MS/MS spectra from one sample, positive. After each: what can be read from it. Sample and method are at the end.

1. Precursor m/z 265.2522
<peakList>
  <p m_z="95.0852" I="7" label="C7H11+ (C11H22O lost)"/>
  <p m_z="97.1009" I="9" label="C7H13+ (C11H20O lost)"/>
  <p m_z="109.1010" I="6" label="C8H13+ (C10H20O lost)"/>
  <p m_z="111.1166" I="5" label="C8H15+ (C10H18O lost)"/>
  <p m_z="135.1168" I="6" label="C10H15+ (C8H18O lost)"/>
  <p m_z="149.1323" I="5" label="C11H17+ (C7H16O lost)"/>
  <p m_z="222.9767" I="11"/>
  <p m_z="223.9781" I="9"/>
  <p m_z="247.2420" I="17" label="C18H31+ (H2O lost)"/>
  <p m_z="265.2523" I="100" label="C18H33O+ (precursor)"/>
</peakList>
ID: Ion formula C18H33O+; adduct and structure open. Likely class: Fatty Acyls. Eluted at 41.6 min.

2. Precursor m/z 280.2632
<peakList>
  <p m_z="95.0853" I="6" label="C7H11+ (C11H23NO lost)"/>
  <p m_z="109.1011" I="7" label="C8H13+ (C10H21NO lost)"/>
  <p m_z="123.1167" I="6" label="C9H15+ (C9H19NO lost)"/>
  <p m_z="128.1069" I="5" label="C7H14NO+ (C11H20 lost)"/>
  <p m_z="149.1326" I="5" label="C11H17+ (C7H17NO lost)"/>
  <p m_z="165.1638" I="5" label="C12H21+ (C6H13NO lost)"/>
  <p m_z="179.1796" I="5" label="C13H23+ (C5H11NO lost)"/>
  <p m_z="245.2265" I="40" label="C18H29+ (H2O + NH3 lost)"/>
  <p m_z="263.2371" I="64" label="C18H31O+ (NH3 lost)"/>
  <p m_z="280.2634" I="100" label="C18H34NO+ (precursor)"/>
</peakList>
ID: Ion formula C18H34NO+; adduct and structure open. Likely class: Fatty Acyls. Eluted at 36.7 min.

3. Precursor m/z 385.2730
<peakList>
  <p m_z="91.0538" I="37" label="C7H7+"/>
  <p m_z="93.0695" I="44" label="C7H9+"/>
  <p m_z="95.0850" I="27" label="C7H11+"/>
  <p m_z="105.0696" I="30" label="C8H9+"/>
  <p m_z="107.0853" I="25" label="C8H11+"/>
  <p m_z="119.0853" I="39" label="C9H11+"/>
  <p m_z="131.0853" I="35" label="C10H11+"/>
  <p m_z="133.1010" I="22" label="C10H13+"/>
  <p m_z="145.1009" I="22" label="C11H13+"/>
  <p m_z="385.2729" I="100" label="C25H37O3+ (precursor)"/>
</peakList>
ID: Ion formula C25H37O3+; adduct and structure open. Eluted at 41.3 min.

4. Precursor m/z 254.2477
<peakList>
  <p m_z="97.1009" I="5" label="C7H13+ (C9H19NO lost)"/>
  <p m_z="114.0912" I="6" label="C6H12NO+ (C10H20 lost)"/>
  <p m_z="123.1168" I="4" label="C9H15+ (C7H17NO lost)"/>
  <p m_z="128.1068" I="4" label="C7H14NO+ (C9H18 lost)"/>
  <p m_z="135.1169" I="5" label="C10H15+ (C6H17NO lost)"/>
  <p m_z="149.1325" I="5"/>
  <p m_z="163.1481" I="4"/>
  <p m_z="219.2108" I="26" label="C16H27+ (H2O + NH3 lost)"/>
  <p m_z="237.2214" I="23" label="C16H29O+ (NH3 lost)"/>
  <p m_z="254.2477" I="100" label="C16H32NO+ (precursor)"/>
</peakList>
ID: Ion C16H32NO+, likely [M+H]+ of C16H31NO; structure open. Likely class: Fatty Acyls. Eluted at 34.6 min.

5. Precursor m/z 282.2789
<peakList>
  <p m_z="95.0853" I="8" label="C7H11+ (C11H25NO lost)"/>
  <p m_z="97.1010" I="12" label="C7H13+ (C11H23NO lost)"/>
  <p m_z="111.1168" I="9" label="C8H15+ (C10H21NO lost)"/>
  <p m_z="114.0913" I="10" label="C6H12NO+ (C12H24 lost)"/>
  <p m_z="128.1071" I="9" label="C7H14NO+ (C11H22 lost)"/>
  <p m_z="135.1170" I="11" label="C10H15+ (C8H21NO lost)"/>
  <p m_z="149.1326" I="10" label="C11H17+ (C7H19NO lost)"/>
  <p m_z="247.2424" I="34" label="C18H31+ (H2O + NH3 lost)"/>
  <p m_z="265.2527" I="30" label="C18H33O+ (NH3 lost)"/>
  <p m_z="282.2794" I="100" label="C18H36NO+ (precursor)"/>
</peakList>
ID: [M+H]+ of FA 18:1 amide, C18H35NO; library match, given at the level the spectrum supports. Belongs to fatty acid amide. Eluted at 36.7 min.

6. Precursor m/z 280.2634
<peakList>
  <p m_z="95.0852" I="6" label="C7H11+ (C11H23NO lost)"/>
  <p m_z="109.1010" I="6" label="C8H13+ (C10H21NO lost)"/>
  <p m_z="123.1168" I="4" label="C9H15+ (C9H19NO lost)"/>
  <p m_z="128.1070" I="4" label="C7H14NO+ (C11H20 lost)"/>
  <p m_z="163.1481" I="5" label="C12H19+ (C6H15NO lost)"/>
  <p m_z="165.1638" I="6" label="C12H21+ (C6H13NO lost)"/>
  <p m_z="179.1796" I="5" label="C13H23+ (C5H11NO lost)"/>
  <p m_z="245.2265" I="40" label="C18H29+ (H2O + NH3 lost)"/>
  <p m_z="263.2371" I="64" label="C18H31O+ (NH3 lost)"/>
  <p m_z="280.2634" I="100" label="C18H34NO+ (precursor)"/>
</peakList>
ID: Ion formula C18H34NO+; adduct and structure open. Eluted at 34.6 min.

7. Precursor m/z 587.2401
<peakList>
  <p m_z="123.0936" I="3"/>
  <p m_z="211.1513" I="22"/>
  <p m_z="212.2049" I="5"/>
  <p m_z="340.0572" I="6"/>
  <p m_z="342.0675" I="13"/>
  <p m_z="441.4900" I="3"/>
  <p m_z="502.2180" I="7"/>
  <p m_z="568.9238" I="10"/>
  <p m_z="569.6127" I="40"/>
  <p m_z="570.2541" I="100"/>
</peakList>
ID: Unknown. Eluted at 39.4 min.

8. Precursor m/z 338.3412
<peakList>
  <p m_z="97.1009" I="14" label="C7H13+"/>
  <p m_z="109.1009" I="9" label="C8H13+"/>
  <p m_z="111.1167" I="11" label="C8H15+"/>
  <p m_z="114.0912" I="10" label="C6H12NO+"/>
  <p m_z="128.1068" I="9" label="C7H14NO+"/>
  <p m_z="135.1168" I="11" label="C10H15+"/>
  <p m_z="149.1324" I="11" label="C11H17+ (C11H27NO lost)"/>
  <p m_z="303.3045" I="34" label="C22H39+ (H2O + NH3 lost)"/>
  <p m_z="321.3150" I="32" label="C22H41O+ (NH3 lost)"/>
  <p m_z="338.3414" I="100" label="C22H44NO+ (precursor)"/>
</peakList>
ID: C22H43NO, seen as [M+H]+: FA 22:1 amide. Eluted at 39.5 min.

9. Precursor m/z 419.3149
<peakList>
  <p m_z="90.8925" I="6"/>
  <p m_z="95.0849" I="6" label="C7H11+"/>
  <p m_z="128.9535" I="21"/>
  <p m_z="129.1418" I="6"/>
  <p m_z="149.0233" I="100" label="C8H5O3+"/>
  <p m_z="203.7918" I="5"/>
  <p m_z="206.8592" I="6"/>
  <p m_z="342.3140" I="6"/>
  <p m_z="354.7756" I="5"/>
  <p m_z="363.1993" I="11"/>
</peakList>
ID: Ion C26H43O4+, likely [M+H]+ of C26H42O4; structure open. Likely class: Benzene and substituted derivatives. Eluted at 36.7 min.
Possible structures for C26H42O4 [M+H]+ (probability): Diisononyl phthalate, CC(C)CCCCCCOC(=O)c1ccccc1C(=O)OCCCCCCC(C)C: 0.17; Octyl decyl phthalate, CCCCCCCCCCOC(=O)c1ccccc1C(=O)OCCCCCCCC: 0.06; 1-O-dodecyl 2-O-(4-methylpentyl) benzene-1,2-dicarboxylate, CCCCCCCCCCCCOC(=O)c1ccccc1C(=O)OCCCC(C)C: 0.03; Dinonyl phthalate, CCCCCCCCCOC(=O)c1ccccc1C(=O)OCCCCCCCCC: 0.03; something else: 0.71

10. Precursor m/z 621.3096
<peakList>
  <p m_z="213.1639" I="8" label="C16H21+"/>
  <p m_z="215.1431" I="20" label="C15H19O+"/>
  <p m_z="223.0519" I="25" label="C11H12O3P+"/>
  <p m_z="271.2056" I="36" label="C19H27O+"/>
  <p m_z="279.1142" I="37" label="C15H20O3P+"/>
  <p m_z="335.1770" I="23" label="C19H28O3P+"/>
  <p m_z="433.1537" I="25" label="C19H31O7P2+ (C14H20 lost)"/>
  <p m_z="453.1222" I="32" label="C21H27O7P2+ (C12H24 lost)"/>
  <p m_z="509.1850" I="66" label="C25H35O7P2+ (C8H16 lost)"/>
  <p m_z="621.3093" I="100" label="C33H51O7P2+ (precursor)"/>
</peakList>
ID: Ion C33H51O7P2+, likely [M+H]+ of C33H50O7P2; structure open. Likely class: Benzene and substituted derivatives. Eluted at 40.1 min.
Possible structures for C33H50O7P2 [M+H]+ (probability): CC(C)(C)c1ccc(OP2OCC3(CO2)COP(=O)(Oc2ccc(C(C)(C)C)cc2C(C)(C)C)OC3)c(C(C)(C)C)c1: 0.30; CC(C)(C)c1ccc(OP2(=O)OCC3(CO2)COP(=O)(c2ccc(C(C)(C)C)cc2C(C)(C)C)OC3)c(C(C)(C)C)c1 (in silico): 0.04; something else: 0.66

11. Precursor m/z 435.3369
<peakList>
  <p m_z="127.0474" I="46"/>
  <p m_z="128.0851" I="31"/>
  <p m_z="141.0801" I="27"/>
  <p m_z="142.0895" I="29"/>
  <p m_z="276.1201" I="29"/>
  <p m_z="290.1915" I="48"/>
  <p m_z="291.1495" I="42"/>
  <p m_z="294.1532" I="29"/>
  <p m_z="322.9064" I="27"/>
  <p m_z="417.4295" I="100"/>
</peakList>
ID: No annotation. Eluted at 41.7 min.

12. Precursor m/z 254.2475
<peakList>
  <p m_z="97.1008" I="5" label="C7H13+ (C9H19NO lost)"/>
  <p m_z="114.0912" I="5" label="C6H12NO+ (C10H20 lost)"/>
  <p m_z="121.1010" I="3" label="C9H13+ (C7H19NO lost)"/>
  <p m_z="128.1069" I="5" label="C7H14NO+ (C9H18 lost)"/>
  <p m_z="135.1169" I="5" label="C10H15+ (C6H17NO lost)"/>
  <p m_z="149.1324" I="5"/>
  <p m_z="163.1480" I="4"/>
  <p m_z="219.2107" I="25" label="C16H27+ (H2O + NH3 lost)"/>
  <p m_z="237.2212" I="24" label="C16H29O+ (NH3 lost)"/>
  <p m_z="254.2476" I="100" label="C16H32NO+ (precursor)"/>
</peakList>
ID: Ion C16H32NO+, likely [M+H]+ of C16H31NO; structure open. Likely class: Fatty Acyls. Eluted at 39.1 min.

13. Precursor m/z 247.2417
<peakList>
  <p m_z="95.0852" I="4" label="C7H11+ (C11H20 lost)"/>
  <p m_z="107.0852" I="3" label="C8H11+ (C10H20 lost)"/>
  <p m_z="121.1010" I="10" label="C9H13+ (C9H18 lost)"/>
  <p m_z="135.1167" I="17" label="C10H15+ (C8H16 lost)"/>
  <p m_z="149.1323" I="12" label="C11H17+ (C7H14 lost)"/>
  <p m_z="163.1480" I="9" label="C12H19+ (C6H12 lost)"/>
  <p m_z="177.1637" I="6" label="C13H21+ (C5H10 lost)"/>
  <p m_z="191.1790" I="5" label="C14H23+ (C4H8 lost)"/>
  <p m_z="206.9767" I="6"/>
  <p m_z="247.2419" I="100" label="C18H31+ (precursor)"/>
</peakList>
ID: Ion formula C18H31+; adduct and structure open. Eluted at 33.9 min.

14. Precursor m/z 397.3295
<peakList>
  <p m_z="128.9533" I="8"/>
  <p m_z="223.0522" I="10"/>
  <p m_z="261.2572" I="13" label="C19H33+ (C5H12O4 lost)"/>
  <p m_z="279.2681" I="20" label="C19H35O+ (C5H10O3 lost)"/>
  <p m_z="289.2520" I="12"/>
  <p m_z="307.2632" I="33" label="C20H35O2+ (C4H10O2 lost)"/>
  <p m_z="325.2736" I="92" label="C20H37O3+ (C4H8O lost)"/>
  <p m_z="343.2837" I="73" label="C20H39O4+ (C4H6 lost)"/>
  <p m_z="379.3220" I="23" label="C24H43O3+ (H2O lost)"/>
  <p m_z="397.3310" I="100" label="C24H45O4+ (precursor)"/>
</peakList>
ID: Ion formula C24H45O4+; adduct and structure open. Eluted at 38.9 min.
Possible structures for C24H44O4 [M+H]+ (probability): 1,6-dioxacyclohexacosane-7,26-dione, O=C1CCCCCCCCCCCCCCCCCCC(=O)OCCCCO1: 0.11; something else: 0.89

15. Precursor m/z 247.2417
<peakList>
  <p m_z="95.0852" I="10" label="C7H11+ (C11H20 lost)"/>
  <p m_z="107.0855" I="11" label="C8H11+ (C10H20 lost)"/>
  <p m_z="121.1011" I="22" label="C9H13+ (C9H18 lost)"/>
  <p m_z="135.1169" I="35" label="C10H15+ (C8H16 lost)"/>
  <p m_z="149.1324" I="29" label="C11H17+ (C7H14 lost)"/>
  <p m_z="163.1482" I="17" label="C12H19+ (C6H12 lost)"/>
  <p m_z="177.1637" I="11" label="C13H21+ (C5H10 lost)"/>
  <p m_z="191.1795" I="9" label="C14H23+ (C4H8 lost)"/>
  <p m_z="206.9768" I="12"/>
  <p m_z="247.2421" I="100" label="C18H31+ (precursor)"/>
</peakList>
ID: Ion formula C18H31+; adduct and structure open. Eluted at 35.3 min.

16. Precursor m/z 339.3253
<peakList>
  <p m_z="95.0853" I="60" label="C7H11+"/>
  <p m_z="97.1009" I="37" label="C7H13+"/>
  <p m_z="109.1011" I="48" label="C8H13+"/>
  <p m_z="111.1167" I="23" label="C8H15+"/>
  <p m_z="123.1168" I="29" label="C9H15+"/>
  <p m_z="137.1325" I="16" label="C10H17+"/>
  <p m_z="249.2581" I="12" label="C18H33+ (C4H10O2 lost)"/>
  <p m_z="267.2682" I="41" label="C18H35O+ (C4H8O lost)"/>
  <p m_z="285.2788" I="70" label="C18H37O2+ (C4H6 lost)"/>
  <p m_z="339.3238" I="100" label="C22H43O2+ (precursor)"/>
</peakList>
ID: Ion formula C22H43O2+; adduct and structure open. Eluted at 40.5 min.

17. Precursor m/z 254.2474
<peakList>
  <p m_z="97.1009" I="5" label="C7H13+ (C9H19NO lost)"/>
  <p m_z="114.0911" I="5" label="C6H12NO+ (C10H20 lost)"/>
  <p m_z="121.1010" I="4" label="C9H13+ (C7H19NO lost)"/>
  <p m_z="128.1068" I="5" label="C7H14NO+ (C9H18 lost)"/>
  <p m_z="135.1167" I="6" label="C10H15+ (C6H17NO lost)"/>
  <p m_z="149.1324" I="5"/>
  <p m_z="163.1477" I="4"/>
  <p m_z="219.2106" I="26" label="C16H27+ (H2O + NH3 lost)"/>
  <p m_z="237.2212" I="25" label="C16H29O+ (NH3 lost)"/>
  <p m_z="254.2475" I="100" label="C16H32NO+ (precursor)"/>
</peakList>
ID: Ion C16H32NO+, likely [M+H]+ of C16H31NO; structure open. Likely class: Fatty Acyls. Eluted at 40.9 min.

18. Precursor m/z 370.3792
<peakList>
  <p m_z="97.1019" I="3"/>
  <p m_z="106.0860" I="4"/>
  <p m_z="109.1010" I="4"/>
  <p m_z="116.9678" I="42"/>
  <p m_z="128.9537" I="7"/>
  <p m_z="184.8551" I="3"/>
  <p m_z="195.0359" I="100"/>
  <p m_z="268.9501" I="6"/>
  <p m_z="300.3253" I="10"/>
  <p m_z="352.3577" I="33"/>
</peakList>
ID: No confident match or formula. Eluted at 38.8 min.

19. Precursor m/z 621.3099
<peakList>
  <p m_z="213.1637" I="8" label="C16H21+"/>
  <p m_z="215.1430" I="21" label="C15H19O+"/>
  <p m_z="223.0519" I="30" label="C11H12O3P+"/>
  <p m_z="271.2055" I="41" label="C19H27O+"/>
  <p m_z="279.1141" I="37" label="C15H20O3P+"/>
  <p m_z="335.1771" I="23" label="C19H28O3P+"/>
  <p m_z="433.1538" I="28" label="C19H31O7P2+ (C14H20 lost)"/>
  <p m_z="453.1225" I="32" label="C21H27O7P2+ (C12H24 lost)"/>
  <p m_z="509.1850" I="66" label="C25H35O7P2+ (C8H16 lost)"/>
  <p m_z="621.3094" I="100" label="C33H51O7P2+ (precursor)"/>
</peakList>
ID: Ion C33H51O7P2+, likely [M+H]+ of C33H50O7P2; structure open. Likely class: Benzene and substituted derivatives. Eluted at 41.1 min.
Possible structures for C33H50O7P2 [M+H]+ (probability): CC(C)(C)c1ccc(OP2OCC3(CO2)COP(=O)(Oc2ccc(C(C)(C)C)cc2C(C)(C)C)OC3)c(C(C)(C)C)c1: 0.30; CC(C)(C)c1ccc(OP2(=O)OCC3(CO2)COP(=O)(c2ccc(C(C)(C)C)cc2C(C)(C)C)OC3)c(C(C)(C)C)c1 (in silico): 0.04; something else: 0.66

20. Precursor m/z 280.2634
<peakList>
  <p m_z="95.0852" I="6" label="C7H11+ (C11H23NO lost)"/>
  <p m_z="109.1011" I="6" label="C8H13+ (C10H21NO lost)"/>
  <p m_z="123.1167" I="5" label="C9H15+ (C9H19NO lost)"/>
  <p m_z="128.1070" I="4" label="C7H14NO+ (C11H20 lost)"/>
  <p m_z="135.1169" I="5" label="C10H15+ (C8H19NO lost)"/>
  <p m_z="165.1638" I="6" label="C12H21+ (C6H13NO lost)"/>
  <p m_z="179.1792" I="5" label="C13H23+ (C5H11NO lost)"/>
  <p m_z="245.2264" I="41" label="C18H29+ (H2O + NH3 lost)"/>
  <p m_z="263.2369" I="65" label="C18H31O+ (NH3 lost)"/>
  <p m_z="280.2633" I="100" label="C18H34NO+ (precursor)"/>
</peakList>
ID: Ion formula C18H34NO+; adduct and structure open. Likely class: Fatty Acyls. Eluted at 41.8 min.

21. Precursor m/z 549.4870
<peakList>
  <p m_z="95.0852" I="31" label="C7H11+"/>
  <p m_z="97.1009" I="15" label="C7H13+"/>
  <p m_z="109.1010" I="22" label="C8H13+"/>
  <p m_z="121.1010" I="14" label="C9H13+"/>
  <p m_z="123.1168" I="16" label="C9H15+"/>
  <p m_z="135.1168" I="18" label="C10H15+"/>
  <p m_z="237.2212" I="17" label="C16H29O+"/>
  <p m_z="239.2365" I="12" label="C16H31O+"/>
  <p m_z="377.3970" I="17"/>
  <p m_z="549.4869" I="100" label="C35H65O4+ (precursor)"/>
</peakList>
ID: Ion C35H65O4+, likely [M+H-H2O]+ of C35H66O5; structure open. Eluted at 42.1 min.

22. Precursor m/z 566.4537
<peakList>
  <p m_z="104.1067" I="100" label="C5H14NO+"/>
  <p m_z="124.9997" I="8" label="C2H6O4P+"/>
  <p m_z="184.0732" I="35" label="C5H15NO4P+"/>
  <p m_z="566.4536" I="13" label="C30H65NO6P+ (precursor)"/>
</peakList>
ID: Ion formula C30H65NO6P+; adduct and structure open. Likely class: Glycerophospholipids. Eluted at 41.0 min.

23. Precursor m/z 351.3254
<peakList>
  <p m_z="95.0851" I="86" label="C7H11+"/>
  <p m_z="97.1007" I="32" label="C7H13+"/>
  <p m_z="109.1009" I="97" label="C8H13+"/>
  <p m_z="111.1166" I="25" label="C8H15+"/>
  <p m_z="113.0594" I="60" label="C6H9O2+"/>
  <p m_z="123.1165" I="78" label="C9H15+"/>
  <p m_z="137.1323" I="100" label="C10H17+"/>
  <p m_z="151.1481" I="43" label="C11H19+"/>
  <p m_z="165.1633" I="25" label="C12H21+ (C11H22O2 lost)"/>
  <p m_z="183.1378" I="40" label="C11H19O2+ (C12H24 lost)"/>
</peakList>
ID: Ion formula C23H43O2+; adduct and structure open. Eluted at 33.8 min.

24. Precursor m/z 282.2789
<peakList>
  <p m_z="95.0853" I="8" label="C7H11+ (C11H25NO lost)"/>
  <p m_z="97.1010" I="11" label="C7H13+ (C11H23NO lost)"/>
  <p m_z="111.1168" I="10" label="C8H15+ (C10H21NO lost)"/>
  <p m_z="114.0913" I="10" label="C6H12NO+ (C12H24 lost)"/>
  <p m_z="128.1070" I="8" label="C7H14NO+ (C11H22 lost)"/>
  <p m_z="135.1170" I="11" label="C10H15+ (C8H21NO lost)"/>
  <p m_z="149.1326" I="10" label="C11H17+ (C7H19NO lost)"/>
  <p m_z="247.2423" I="34" label="C18H31+ (H2O + NH3 lost)"/>
  <p m_z="265.2527" I="31" label="C18H33O+ (NH3 lost)"/>
  <p m_z="282.2794" I="100" label="C18H36NO+ (precursor)"/>
</peakList>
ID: Lipid FA 18:1 amide (C18H35NO, [M+H]+), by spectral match. Double-bond position and branching are not determined. Eluted at 35.6 min.

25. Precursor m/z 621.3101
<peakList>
  <p m_z="215.1431" I="17" label="C15H19O+"/>
  <p m_z="223.0519" I="27" label="C11H12O3P+"/>
  <p m_z="271.2057" I="30" label="C19H27O+"/>
  <p m_z="279.1143" I="35" label="C15H20O3P+"/>
  <p m_z="335.1770" I="19" label="C19H28O3P+"/>
  <p m_z="433.1540" I="25" label="C19H31O7P2+ (C14H20 lost)"/>
  <p m_z="453.1227" I="32" label="C21H27O7P2+ (C12H24 lost)"/>
  <p m_z="509.1852" I="74" label="C25H35O7P2+ (C8H16 lost)"/>
  <p m_z="565.2486" I="8" label="C29H43O7P2+ (C4H8 lost)"/>
  <p m_z="621.3098" I="100" label="C33H51O7P2+ (precursor)"/>
</peakList>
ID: Ion C33H51O7P2+, likely [M+H]+ of C33H50O7P2; structure open. Likely class: Benzene and substituted derivatives. Eluted at 37.8 min.
Possible structures for C33H50O7P2 [M+H]+ (probability): CC(C)(C)c1ccc(OP2OCC3(CO2)COP(=O)(Oc2ccc(C(C)(C)C)cc2C(C)(C)C)OC3)c(C(C)(C)C)c1: 0.30; CC(C)(C)c1ccc(OP2(=O)OCC3(CO2)COP(=O)(c2ccc(C(C)(C)C)cc2C(C)(C)C)OC3)c(C(C)(C)C)c1 (in silico): 0.04; something else: 0.66

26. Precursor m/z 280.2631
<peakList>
  <p m_z="95.0852" I="6" label="C7H11+ (C11H23NO lost)"/>
  <p m_z="109.1010" I="6" label="C8H13+ (C10H21NO lost)"/>
  <p m_z="123.1167" I="5" label="C9H15+ (C9H19NO lost)"/>
  <p m_z="142.1227" I="4" label="C8H16NO+ (C10H18 lost)"/>
  <p m_z="149.1325" I="5" label="C11H17+ (C7H17NO lost)"/>
  <p m_z="165.1636" I="6" label="C12H21+ (C6H13NO lost)"/>
  <p m_z="179.1792" I="5" label="C13H23+ (C5H11NO lost)"/>
  <p m_z="245.2264" I="42" label="C18H29+ (H2O + NH3 lost)"/>
  <p m_z="263.2370" I="66" label="C18H31O+ (NH3 lost)"/>
  <p m_z="280.2633" I="100" label="C18H34NO+ (precursor)"/>
</peakList>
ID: Ion formula C18H34NO+; adduct and structure open. Eluted at 39.3 min.

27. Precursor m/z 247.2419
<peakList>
  <p m_z="95.0852" I="8" label="C7H11+ (C11H20 lost)"/>
  <p m_z="107.0853" I="10" label="C8H11+ (C10H20 lost)"/>
  <p m_z="121.1010" I="18" label="C9H13+ (C9H18 lost)"/>
  <p m_z="135.1167" I="27" label="C10H15+ (C8H16 lost)"/>
  <p m_z="149.1324" I="23" label="C11H17+ (C7H14 lost)"/>
  <p m_z="163.1480" I="14" label="C12H19+ (C6H12 lost)"/>
  <p m_z="177.1639" I="10" label="C13H21+ (C5H10 lost)"/>
  <p m_z="191.1792" I="7" label="C14H23+ (C4H8 lost)"/>
  <p m_z="206.9768" I="9"/>
  <p m_z="247.2419" I="100" label="C18H31+ (precursor)"/>
</peakList>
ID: Ion formula C18H31+; adduct and structure open. Eluted at 36.4 min.

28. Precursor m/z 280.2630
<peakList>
  <p m_z="95.0853" I="6" label="C7H11+ (C11H23NO lost)"/>
  <p m_z="109.1010" I="8" label="C8H13+ (C10H21NO lost)"/>
  <p m_z="123.1167" I="5" label="C9H15+ (C9H19NO lost)"/>
  <p m_z="128.1069" I="5" label="C7H14NO+ (C11H20 lost)"/>
  <p m_z="149.1325" I="5" label="C11H17+ (C7H17NO lost)"/>
  <p m_z="165.1638" I="6" label="C12H21+ (C6H13NO lost)"/>
  <p m_z="179.1795" I="5" label="C13H23+ (C5H11NO lost)"/>
  <p m_z="245.2264" I="41" label="C18H29+ (H2O + NH3 lost)"/>
  <p m_z="263.2370" I="65" label="C18H31O+ (NH3 lost)"/>
  <p m_z="280.2633" I="100" label="C18H34NO+ (precursor)"/>
</peakList>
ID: Ion formula C18H34NO+; adduct and structure open. Eluted at 38.1 min.

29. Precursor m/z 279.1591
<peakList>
  <p m_z="102.8543" I="13"/>
  <p m_z="123.1160" I="18" label="C9H15+ (C7H8O4 lost)"/>
  <p m_z="134.1636" I="11"/>
  <p m_z="135.1159" I="13" label="C10H15+ (C6H8O4 lost)"/>
  <p m_z="149.0234" I="100" label="C8H5O3+ (C8H18O lost)"/>
  <p m_z="149.9249" I="17"/>
  <p m_z="245.2223" I="11"/>
  <p m_z="247.9138" I="13"/>
  <p m_z="261.2185" I="14"/>
  <p m_z="262.2256" I="36"/>
</peakList>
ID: Ion C16H23O4+, likely [M+H]+ of C16H22O4; structure open. Likely class: Benzene and substituted derivatives. Eluted at 34.7 min.
Possible structures for C16H22O4 [M+H]+ (probability): Dibutyl phthalate, CCCCOC(=O)c1ccccc1C(=O)OCCCC: 0.30; Diisobutyl phthalate, CC(C)COC(=O)c1ccccc1C(=O)OCC(C)C: 0.03; something else: 0.67

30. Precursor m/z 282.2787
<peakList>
  <p m_z="95.0853" I="9" label="C7H11+ (C11H25NO lost)"/>
  <p m_z="97.1010" I="13" label="C7H13+ (C11H23NO lost)"/>
  <p m_z="111.1168" I="9" label="C8H15+ (C10H21NO lost)"/>
  <p m_z="114.0913" I="10" label="C6H12NO+ (C12H24 lost)"/>
  <p m_z="128.1070" I="9" label="C7H14NO+ (C11H22 lost)"/>
  <p m_z="135.1170" I="11" label="C10H15+ (C8H21NO lost)"/>
  <p m_z="149.1326" I="10" label="C11H17+ (C7H19NO lost)"/>
  <p m_z="247.2423" I="37" label="C18H31+ (H2O + NH3 lost)"/>
  <p m_z="265.2527" I="32" label="C18H33O+ (NH3 lost)"/>
  <p m_z="282.2793" I="100" label="C18H36NO+ (precursor)"/>
</peakList>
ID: FA 18:1 amide, C18H35NO, [M+H]+ (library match). Eluted at 40.9 min.

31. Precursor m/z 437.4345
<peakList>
  <p m_z="95.0852" I="48" label="C7H11+"/>
  <p m_z="97.1009" I="73" label="C7H13+"/>
  <p m_z="109.1009" I="100" label="C8H13+"/>
  <p m_z="111.1167" I="76" label="C8H15+"/>
  <p m_z="123.1166" I="76" label="C9H15+"/>
  <p m_z="125.1323" I="28" label="C9H17+"/>
  <p m_z="137.1324" I="48" label="C10H17+"/>
  <p m_z="151.1479" I="53" label="C11H19+"/>
  <p m_z="165.1637" I="22" label="C12H21+"/>
  <p m_z="191.1793" I="19" label="C14H23+"/>
</peakList>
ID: Ion formula C29H57O2+; adduct and structure open. Eluted at 38.6 min.

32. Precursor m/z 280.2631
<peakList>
  <p m_z="95.0852" I="5" label="C7H11+ (C11H23NO lost)"/>
  <p m_z="109.1011" I="6" label="C8H13+ (C10H21NO lost)"/>
  <p m_z="123.1170" I="5" label="C9H15+ (C9H19NO lost)"/>
  <p m_z="128.1070" I="5" label="C7H14NO+ (C11H20 lost)"/>
  <p m_z="163.1483" I="4" label="C12H19+ (C6H15NO lost)"/>
  <p m_z="165.1637" I="6" label="C12H21+ (C6H13NO lost)"/>
  <p m_z="179.1797" I="4" label="C13H23+ (C5H11NO lost)"/>
  <p m_z="245.2266" I="38" label="C18H29+ (H2O + NH3 lost)"/>
  <p m_z="263.2372" I="63" label="C18H31O+ (NH3 lost)"/>
  <p m_z="280.2635" I="100" label="C18H34NO+ (precursor)"/>
</peakList>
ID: Ion formula C18H34NO+; adduct and structure open. Eluted at 40.5 min.

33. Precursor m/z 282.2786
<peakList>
  <p m_z="95.0853" I="8" label="C7H11+ (C11H25NO lost)"/>
  <p m_z="97.1009" I="13" label="C7H13+ (C11H23NO lost)"/>
  <p m_z="111.1167" I="9" label="C8H15+ (C10H21NO lost)"/>
  <p m_z="114.0912" I="10" label="C6H12NO+ (C12H24 lost)"/>
  <p m_z="128.1070" I="9" label="C7H14NO+ (C11H22 lost)"/>
  <p m_z="135.1169" I="11" label="C10H15+ (C8H21NO lost)"/>
  <p m_z="149.1325" I="11" label="C11H17+ (C7H19NO lost)"/>
  <p m_z="247.2422" I="35" label="C18H31+ (H2O + NH3 lost)"/>
  <p m_z="265.2526" I="31" label="C18H33O+ (NH3 lost)"/>
  <p m_z="282.2793" I="100" label="C18H36NO+ (precursor)"/>
</peakList>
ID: FA 18:1 amide, C18H35NO, [M+H]+ (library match). Eluted at 37.7 min.

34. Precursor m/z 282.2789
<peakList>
  <p m_z="95.0852" I="8" label="C7H11+ (C11H25NO lost)"/>
  <p m_z="97.1009" I="13" label="C7H13+ (C11H23NO lost)"/>
  <p m_z="111.1167" I="10" label="C8H15+ (C10H21NO lost)"/>
  <p m_z="114.0912" I="10" label="C6H12NO+ (C12H24 lost)"/>
  <p m_z="128.1069" I="8" label="C7H14NO+ (C11H22 lost)"/>
  <p m_z="135.1168" I="11" label="C10H15+ (C8H21NO lost)"/>
  <p m_z="149.1324" I="10" label="C11H17+ (C7H19NO lost)"/>
  <p m_z="247.2421" I="36" label="C18H31+ (H2O + NH3 lost)"/>
  <p m_z="265.2525" I="32" label="C18H33O+ (NH3 lost)"/>
  <p m_z="282.2791" I="100" label="C18H36NO+ (precursor)"/>
</peakList>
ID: FA 18:1 amide, C18H35NO, [M+H]+ (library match). Eluted at 38.7 min.

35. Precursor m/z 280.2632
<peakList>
  <p m_z="95.0853" I="6" label="C7H11+ (C11H23NO lost)"/>
  <p m_z="109.1010" I="7" label="C8H13+ (C10H21NO lost)"/>
  <p m_z="123.1166" I="5" label="C9H15+ (C9H19NO lost)"/>
  <p m_z="128.1070" I="4" label="C7H14NO+ (C11H20 lost)"/>
  <p m_z="149.1325" I="5" label="C11H17+ (C7H17NO lost)"/>
  <p m_z="165.1638" I="6" label="C12H21+ (C6H13NO lost)"/>
  <p m_z="179.1794" I="5" label="C13H23+ (C5H11NO lost)"/>
  <p m_z="245.2264" I="39" label="C18H29+ (H2O + NH3 lost)"/>
  <p m_z="263.2370" I="65" label="C18H31O+ (NH3 lost)"/>
  <p m_z="280.2633" I="100" label="C18H34NO+ (precursor)"/>
</peakList>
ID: Ion formula C18H34NO+; adduct and structure open. Eluted at 35.6 min.

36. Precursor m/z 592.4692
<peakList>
  <p m_z="104.1068" I="100" label="C5H14NO+"/>
  <p m_z="124.9998" I="4" label="C2H6O4P+"/>
  <p m_z="184.0733" I="20" label="C5H15NO4P+"/>
  <p m_z="592.4695" I="56" label="C32H67NO6P+ (precursor)"/>
</peakList>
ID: Lipid LPC O-24:1 (C32H66NO6P, [M+H]+); chains and positions are not fixed. Eluted at 40.7 min.

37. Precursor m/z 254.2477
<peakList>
  <p m_z="97.1008" I="5" label="C7H13+ (C9H19NO lost)"/>
  <p m_z="114.0910" I="5" label="C6H12NO+ (C10H20 lost)"/>
  <p m_z="123.1167" I="4" label="C9H15+ (C7H17NO lost)"/>
  <p m_z="128.1067" I="4" label="C7H14NO+ (C9H18 lost)"/>
  <p m_z="135.1167" I="5" label="C10H15+ (C6H17NO lost)"/>
  <p m_z="149.1324" I="6"/>
  <p m_z="163.1479" I="4"/>
  <p m_z="219.2106" I="26" label="C16H27+ (H2O + NH3 lost)"/>
  <p m_z="237.2211" I="25" label="C16H29O+ (NH3 lost)"/>
  <p m_z="254.2474" I="100" label="C16H32NO+ (precursor)"/>
</peakList>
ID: Ion C16H32NO+, likely [M+H]+ of C16H31NO; structure open. Likely class: Fatty Acyls. Eluted at 38.0 min.

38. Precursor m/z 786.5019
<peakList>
  <p m_z="124.9993" I="3"/>
  <p m_z="184.0733" I="100" label="C5H15NO4P+"/>
  <p m_z="219.1746" I="21" label="C15H23O+"/>
  <p m_z="274.7971" I="3"/>
  <p m_z="324.0235" I="3"/>
  <p m_z="350.1702" I="18"/>
  <p m_z="407.6912" I="3"/>
  <p m_z="465.1199" I="4"/>
  <p m_z="695.8736" I="3"/>
  <p m_z="775.9727" I="3"/>
</peakList>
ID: Level 4: C45H73NO8P+. Eluted at 34.6 min.

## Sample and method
Organism: Homo sapiens
Mass spectrometer: LTQ Orbitrap Velos
Time: 12 hours
Material: Calu-3 2B4 cells
Method: lipidomics, positive mode
Treatment: MERS-CoV expressing RFP infection
Project: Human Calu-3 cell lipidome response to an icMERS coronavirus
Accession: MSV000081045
